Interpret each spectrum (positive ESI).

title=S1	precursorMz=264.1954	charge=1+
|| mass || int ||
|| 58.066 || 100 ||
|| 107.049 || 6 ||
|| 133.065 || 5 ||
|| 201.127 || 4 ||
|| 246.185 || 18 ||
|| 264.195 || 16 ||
Assigned ions: 246.185 C16H24NO+, 58.066 C3H8N+. Level 2: Desvenlafaxine | C16H25NO2 | [M+H]+ | CN(C)CC(c1ccc(O)cc1)C1(O)CCCCC1. Belongs to Organooxygen compounds. Retention 2.6 min.

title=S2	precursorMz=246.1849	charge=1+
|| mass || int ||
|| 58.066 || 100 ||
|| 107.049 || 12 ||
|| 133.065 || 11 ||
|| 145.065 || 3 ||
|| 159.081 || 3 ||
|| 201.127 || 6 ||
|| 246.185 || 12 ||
Main product ions: 201.127 C14H17O+, 133.065 C9H9O+, 107.049 C7H7O+, 58.066 C3H8N+. Composition C16H24NO+; not identified further. Likely class: Organooxygen compounds. Possibly an in-source product of S1. Retention 2.6 min.

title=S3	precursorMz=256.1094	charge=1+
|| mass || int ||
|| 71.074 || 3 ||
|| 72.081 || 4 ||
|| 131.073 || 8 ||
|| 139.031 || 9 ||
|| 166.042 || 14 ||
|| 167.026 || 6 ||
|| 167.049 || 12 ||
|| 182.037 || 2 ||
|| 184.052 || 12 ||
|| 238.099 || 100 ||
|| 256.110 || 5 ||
[M+H]+, C13H18ClNO2, CC1NC(C)(C)COC1(O)c1cccc(Cl)c1, Radafaxine [level 2] The isomer hydroxybupropion (CC(NC(C)(C)CO)C(=O)c1cccc(Cl)c1) fits about as well. Compound class: Organoheterocyclic compounds / Oxazinanes. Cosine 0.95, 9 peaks. Retention 2.8 min.

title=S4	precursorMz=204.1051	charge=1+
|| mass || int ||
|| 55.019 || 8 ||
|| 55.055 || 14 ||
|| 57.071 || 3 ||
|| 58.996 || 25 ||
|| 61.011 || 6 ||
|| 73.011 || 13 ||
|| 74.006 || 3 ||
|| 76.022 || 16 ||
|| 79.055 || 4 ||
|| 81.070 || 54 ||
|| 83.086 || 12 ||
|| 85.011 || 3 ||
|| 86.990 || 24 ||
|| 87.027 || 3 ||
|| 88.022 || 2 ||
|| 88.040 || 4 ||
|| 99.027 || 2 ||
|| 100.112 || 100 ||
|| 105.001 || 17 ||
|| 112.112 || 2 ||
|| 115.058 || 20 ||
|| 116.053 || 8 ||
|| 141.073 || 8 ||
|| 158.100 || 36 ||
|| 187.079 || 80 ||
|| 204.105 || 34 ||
Composition C9H18NO2S+; not identified further. Likely class: Carboxylic acids and derivatives. Retention 2.8 min.

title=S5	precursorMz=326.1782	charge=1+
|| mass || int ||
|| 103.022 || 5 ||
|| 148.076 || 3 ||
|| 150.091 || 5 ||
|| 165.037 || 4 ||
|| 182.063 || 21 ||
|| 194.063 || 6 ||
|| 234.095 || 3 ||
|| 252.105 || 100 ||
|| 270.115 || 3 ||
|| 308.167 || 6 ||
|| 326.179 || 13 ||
Best ion formula, uncertain: C17H28NO3S+. Retention 3.0 min.

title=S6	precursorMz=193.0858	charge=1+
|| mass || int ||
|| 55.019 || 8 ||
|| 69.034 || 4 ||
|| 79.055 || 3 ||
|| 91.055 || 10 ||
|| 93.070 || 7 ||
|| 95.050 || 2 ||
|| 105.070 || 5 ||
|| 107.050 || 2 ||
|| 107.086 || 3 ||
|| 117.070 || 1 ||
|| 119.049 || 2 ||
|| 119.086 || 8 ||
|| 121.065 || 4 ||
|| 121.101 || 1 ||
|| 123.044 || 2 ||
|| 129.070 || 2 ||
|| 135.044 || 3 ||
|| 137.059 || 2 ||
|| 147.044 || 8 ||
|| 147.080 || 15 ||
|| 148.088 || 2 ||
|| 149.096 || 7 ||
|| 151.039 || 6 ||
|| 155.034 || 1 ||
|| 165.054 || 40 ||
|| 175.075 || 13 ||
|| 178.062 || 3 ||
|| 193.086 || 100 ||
Composition C11H13O3+; not identified further. Possibly formed in the source. Retention 3.0 min.

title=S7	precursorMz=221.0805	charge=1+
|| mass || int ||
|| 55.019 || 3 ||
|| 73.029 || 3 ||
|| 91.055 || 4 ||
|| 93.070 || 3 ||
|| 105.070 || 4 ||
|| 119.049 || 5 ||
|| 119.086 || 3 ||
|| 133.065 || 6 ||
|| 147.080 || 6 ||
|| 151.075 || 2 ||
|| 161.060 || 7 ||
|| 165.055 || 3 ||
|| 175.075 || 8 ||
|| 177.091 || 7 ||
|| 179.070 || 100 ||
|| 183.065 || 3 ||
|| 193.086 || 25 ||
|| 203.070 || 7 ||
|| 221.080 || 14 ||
Composition C12H13O4+; not identified further. Retention 3.1 min.

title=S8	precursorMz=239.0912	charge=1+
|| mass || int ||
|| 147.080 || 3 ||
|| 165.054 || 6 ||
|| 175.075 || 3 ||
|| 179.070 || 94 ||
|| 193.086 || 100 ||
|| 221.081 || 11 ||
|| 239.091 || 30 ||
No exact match. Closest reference: 3-hydroxy-4,6-nonadienoic acid, CCC=CC=CC(O)CC(=O)O ([M+H-H2O]+ 153.0910), shifted by +86.0004 (+C3H2O3). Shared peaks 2, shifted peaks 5. That gives C12H15O5+. The link is tentative. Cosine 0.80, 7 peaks. Retention 3.1 min.

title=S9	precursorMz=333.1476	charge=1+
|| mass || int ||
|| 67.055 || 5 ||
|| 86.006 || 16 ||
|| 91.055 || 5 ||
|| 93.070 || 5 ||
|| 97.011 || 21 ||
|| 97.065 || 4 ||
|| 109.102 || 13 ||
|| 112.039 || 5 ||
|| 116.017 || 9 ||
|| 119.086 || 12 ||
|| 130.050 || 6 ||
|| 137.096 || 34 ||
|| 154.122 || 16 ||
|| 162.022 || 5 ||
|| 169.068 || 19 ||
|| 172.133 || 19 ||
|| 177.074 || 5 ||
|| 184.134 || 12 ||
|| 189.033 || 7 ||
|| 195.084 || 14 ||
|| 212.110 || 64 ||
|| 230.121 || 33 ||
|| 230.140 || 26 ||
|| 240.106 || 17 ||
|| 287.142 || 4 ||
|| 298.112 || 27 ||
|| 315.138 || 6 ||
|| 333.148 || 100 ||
C14H25N2O5S+; most likely C14H24N2O5S as [M+H]+. No structure assigned. Likely class: Carboxylic acids and derivatives. Retention 3.1 min.
Candidates for C14H24N2O5S [M+H]+, with the chance of each: O=C(O)CCCCCCCC1NC(C(=O)NCC(=O)O)CS1 (in silico), p=0.17; something else, p=0.83

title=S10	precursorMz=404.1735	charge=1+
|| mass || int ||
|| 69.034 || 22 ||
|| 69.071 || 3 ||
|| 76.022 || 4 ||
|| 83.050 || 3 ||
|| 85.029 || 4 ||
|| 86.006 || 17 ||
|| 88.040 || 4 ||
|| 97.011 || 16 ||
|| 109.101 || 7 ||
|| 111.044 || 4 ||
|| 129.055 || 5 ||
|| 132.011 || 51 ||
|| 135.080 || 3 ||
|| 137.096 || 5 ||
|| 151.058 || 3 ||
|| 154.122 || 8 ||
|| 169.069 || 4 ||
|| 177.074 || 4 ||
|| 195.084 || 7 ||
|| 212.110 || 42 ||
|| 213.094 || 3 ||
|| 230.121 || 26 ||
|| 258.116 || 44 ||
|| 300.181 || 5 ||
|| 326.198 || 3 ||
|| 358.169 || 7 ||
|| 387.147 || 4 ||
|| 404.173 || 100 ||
Level 4: C18H30NO7S+. Retention 3.1 min.

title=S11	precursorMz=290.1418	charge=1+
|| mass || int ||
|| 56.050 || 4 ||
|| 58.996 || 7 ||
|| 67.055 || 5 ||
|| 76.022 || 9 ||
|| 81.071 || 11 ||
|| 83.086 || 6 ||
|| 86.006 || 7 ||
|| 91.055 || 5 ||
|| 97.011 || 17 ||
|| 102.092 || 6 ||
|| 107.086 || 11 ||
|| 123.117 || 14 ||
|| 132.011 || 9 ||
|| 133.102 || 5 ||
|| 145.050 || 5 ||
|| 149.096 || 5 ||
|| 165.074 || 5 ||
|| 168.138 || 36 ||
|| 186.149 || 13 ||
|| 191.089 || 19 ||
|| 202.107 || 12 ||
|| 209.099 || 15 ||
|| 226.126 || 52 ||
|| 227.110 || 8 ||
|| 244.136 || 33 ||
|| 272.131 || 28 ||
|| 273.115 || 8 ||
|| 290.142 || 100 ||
Fragments: 272.131 C13H22NO3S+, 244.136 C12H22NO2S+, 226.126 C12H20NOS+, 168.138 C10H18NO+. C13H24NO4S+; most likely C13H23NO4S as [M+H]+. No structure assigned. Likely class: Carboxylic acids and derivatives. Retention 3.2 min.
Candidates for C13H23NO4S [M+H]+, with the chance of each: O=C(O)CCCCCCCCC1NC(C(=O)O)CS1 (in silico), p=0.18; something else, p=0.82

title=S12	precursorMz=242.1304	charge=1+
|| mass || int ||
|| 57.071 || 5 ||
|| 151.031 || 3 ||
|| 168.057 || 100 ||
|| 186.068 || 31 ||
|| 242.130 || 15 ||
Assigned ions: 186.068 C9H13ClNO+, 168.057 C9H11ClN+, 57.071 C4H9+. [M+H]+, C13H20ClNO, CC(NC(C)(C)C)C(O)c1cccc(Cl)c1, threo-Dihydrobupropion [level 2]. Class: Benzenoids > Benzene and substituted derivatives. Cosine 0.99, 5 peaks. Retention 3.3 min.

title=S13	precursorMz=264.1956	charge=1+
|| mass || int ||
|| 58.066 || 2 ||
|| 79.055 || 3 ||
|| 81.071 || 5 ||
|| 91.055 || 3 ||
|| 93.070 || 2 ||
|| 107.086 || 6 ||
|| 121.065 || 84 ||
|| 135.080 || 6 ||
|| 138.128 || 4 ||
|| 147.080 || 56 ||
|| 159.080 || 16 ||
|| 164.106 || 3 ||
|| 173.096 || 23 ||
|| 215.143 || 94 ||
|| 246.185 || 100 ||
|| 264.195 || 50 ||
Main product ions: 246.185 C16H24NO+, 215.143 C15H19O+, 147.080 C10H11O+, 121.065 C8H9O+. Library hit: N-Desmethylvenlafaxine; C16H25NO2; [M+H]+; O(C)c1ccc(C(CNC)C2(O)CCCCC2)cc1. Belongs to Benzenoids / Phenol ethers. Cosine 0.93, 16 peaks. Retention 3.3 min.

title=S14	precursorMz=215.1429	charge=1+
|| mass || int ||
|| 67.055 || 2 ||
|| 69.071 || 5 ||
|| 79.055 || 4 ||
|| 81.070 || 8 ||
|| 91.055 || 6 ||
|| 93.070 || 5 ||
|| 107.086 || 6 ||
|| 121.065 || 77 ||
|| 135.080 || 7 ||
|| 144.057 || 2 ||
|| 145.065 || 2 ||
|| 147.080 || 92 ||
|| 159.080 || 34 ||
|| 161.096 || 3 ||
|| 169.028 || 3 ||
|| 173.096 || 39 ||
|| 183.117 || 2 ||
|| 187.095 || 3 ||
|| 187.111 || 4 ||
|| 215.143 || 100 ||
Composition C15H19O+; not identified further. Possibly an in-source product of S13. Retention 3.3 min.

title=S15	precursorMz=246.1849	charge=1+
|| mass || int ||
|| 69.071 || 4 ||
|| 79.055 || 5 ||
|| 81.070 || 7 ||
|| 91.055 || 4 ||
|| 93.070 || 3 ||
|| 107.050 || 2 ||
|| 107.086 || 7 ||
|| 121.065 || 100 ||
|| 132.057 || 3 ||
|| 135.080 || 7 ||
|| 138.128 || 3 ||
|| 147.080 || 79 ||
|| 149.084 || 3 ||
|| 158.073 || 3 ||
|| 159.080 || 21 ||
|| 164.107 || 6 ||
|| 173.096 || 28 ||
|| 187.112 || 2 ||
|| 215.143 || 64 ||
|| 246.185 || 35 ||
Composition C16H24NO+; not identified further. Likely class: Phenol ethers. Co-elutes with S13, which gives this ion as a fragment: possibly formed in the source. Retention 3.3 min.

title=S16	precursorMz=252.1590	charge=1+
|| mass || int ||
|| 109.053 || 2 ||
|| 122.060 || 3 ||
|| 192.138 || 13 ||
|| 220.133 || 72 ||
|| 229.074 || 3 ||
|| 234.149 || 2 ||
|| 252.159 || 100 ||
C14H22NO3+; most likely C14H21NO3 as [M+H]+. No structure assigned. Retention 3.3 min.
Candidates for C14H21NO3 [M+H]+, with the chance of each: COC(=O)CCCCCCCc1ccc(O)cn1 (in silico), p=0.10; something else, p=0.90

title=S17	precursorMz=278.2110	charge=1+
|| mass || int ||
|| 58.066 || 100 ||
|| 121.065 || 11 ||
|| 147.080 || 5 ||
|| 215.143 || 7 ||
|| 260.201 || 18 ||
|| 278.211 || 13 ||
Main product ions: 260.201 C17H26NO+, 215.143 C15H19O+, 121.065 C8H9O+, 58.066 C3H8N+. Venlafaxine, C17H27NO2, [M+H]+, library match (level 2). SMILES C1CCCC(O)(C(CN(C)C)c2ccc(OC)cc2)C1. Class: Phenol ethers. Retention 3.4 min.

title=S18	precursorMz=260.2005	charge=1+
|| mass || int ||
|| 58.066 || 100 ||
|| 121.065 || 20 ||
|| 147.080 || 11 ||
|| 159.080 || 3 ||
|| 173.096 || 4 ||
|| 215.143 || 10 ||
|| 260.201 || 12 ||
Composition C17H26NO+; not identified further. Likely class: Phenol ethers. Co-elutes with S17, which gives this ion as a fragment: possibly formed in the source. Retention 3.4 min.

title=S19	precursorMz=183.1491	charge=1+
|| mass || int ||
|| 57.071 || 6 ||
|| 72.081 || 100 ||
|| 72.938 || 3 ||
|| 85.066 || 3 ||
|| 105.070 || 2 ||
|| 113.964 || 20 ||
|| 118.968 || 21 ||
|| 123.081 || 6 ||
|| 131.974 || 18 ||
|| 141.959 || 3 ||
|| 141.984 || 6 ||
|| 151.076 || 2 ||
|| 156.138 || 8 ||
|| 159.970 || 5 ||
Assigned ions: 156.138 C9H18NO+, 123.081 C8H11O+, 72.081 C4H10N+, 57.071 C4H9+. C10H19N2O+; most likely C10H18N2O as [M+H]+. No structure assigned. Retention 3.4 min.

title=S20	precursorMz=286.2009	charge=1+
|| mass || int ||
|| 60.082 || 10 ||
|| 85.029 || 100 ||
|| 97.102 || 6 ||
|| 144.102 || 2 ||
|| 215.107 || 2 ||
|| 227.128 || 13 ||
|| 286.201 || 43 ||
Composition C15H28NO4+; not identified further. Likely class: Fatty Acyls. Retention 3.4 min.

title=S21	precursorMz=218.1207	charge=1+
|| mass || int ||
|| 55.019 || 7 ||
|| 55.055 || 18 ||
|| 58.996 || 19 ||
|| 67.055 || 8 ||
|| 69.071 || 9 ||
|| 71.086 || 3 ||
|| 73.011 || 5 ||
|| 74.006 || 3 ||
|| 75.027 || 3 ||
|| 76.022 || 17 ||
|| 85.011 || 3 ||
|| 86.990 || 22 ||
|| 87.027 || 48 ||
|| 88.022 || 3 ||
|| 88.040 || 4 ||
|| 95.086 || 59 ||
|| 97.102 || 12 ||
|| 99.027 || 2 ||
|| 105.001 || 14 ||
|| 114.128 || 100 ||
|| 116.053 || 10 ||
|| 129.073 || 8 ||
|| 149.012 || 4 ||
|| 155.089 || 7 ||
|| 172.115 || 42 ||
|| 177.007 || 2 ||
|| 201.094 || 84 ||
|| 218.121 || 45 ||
Fragments: 201.094 C10H17O2S+, 114.128 C7H16N+, 95.086 C7H11+. C10H20NO2S+; most likely C10H19NO2S as [M+H]+. No structure assigned. Likely class: Carboxylic acids and derivatives. Retention 3.4 min.
Candidates for C10H19NO2S [M+H]+, with the chance of each: 2-hexyl-1,3-thiazolidine-4-carboxylic acid, CCCCCCC1NC(C(=O)O)CS1, p=0.38; something else, p=0.62

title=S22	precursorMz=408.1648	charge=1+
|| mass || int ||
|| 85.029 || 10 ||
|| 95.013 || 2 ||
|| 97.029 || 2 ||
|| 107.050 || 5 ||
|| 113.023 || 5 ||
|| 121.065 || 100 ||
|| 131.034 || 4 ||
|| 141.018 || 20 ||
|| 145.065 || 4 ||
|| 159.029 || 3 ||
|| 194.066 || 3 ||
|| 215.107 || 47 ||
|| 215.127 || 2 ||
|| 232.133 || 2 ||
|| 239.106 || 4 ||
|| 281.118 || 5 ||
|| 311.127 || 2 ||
C20H26NO8+; most likely C20H22O8 as [M+NH4]+. No structure assigned. Likely class: Stilbenes. Retention 3.7 min.
Candidates for C20H22O8 [M+NH4]+, with the chance of each: O=C(O)C1OC(Oc2ccc(CCc3cccc(O)c3)cc2)C(O)C(O)C1O (in silico), p=0.15; something else, p=0.85

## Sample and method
Species: Homo sapiens
Instrument: Q Exactive
Extract: methanol-water (4:1)
Method: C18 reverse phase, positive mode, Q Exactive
Material: blood plasma
Clinical group: Alzheimer's disease or chronic illness
Study: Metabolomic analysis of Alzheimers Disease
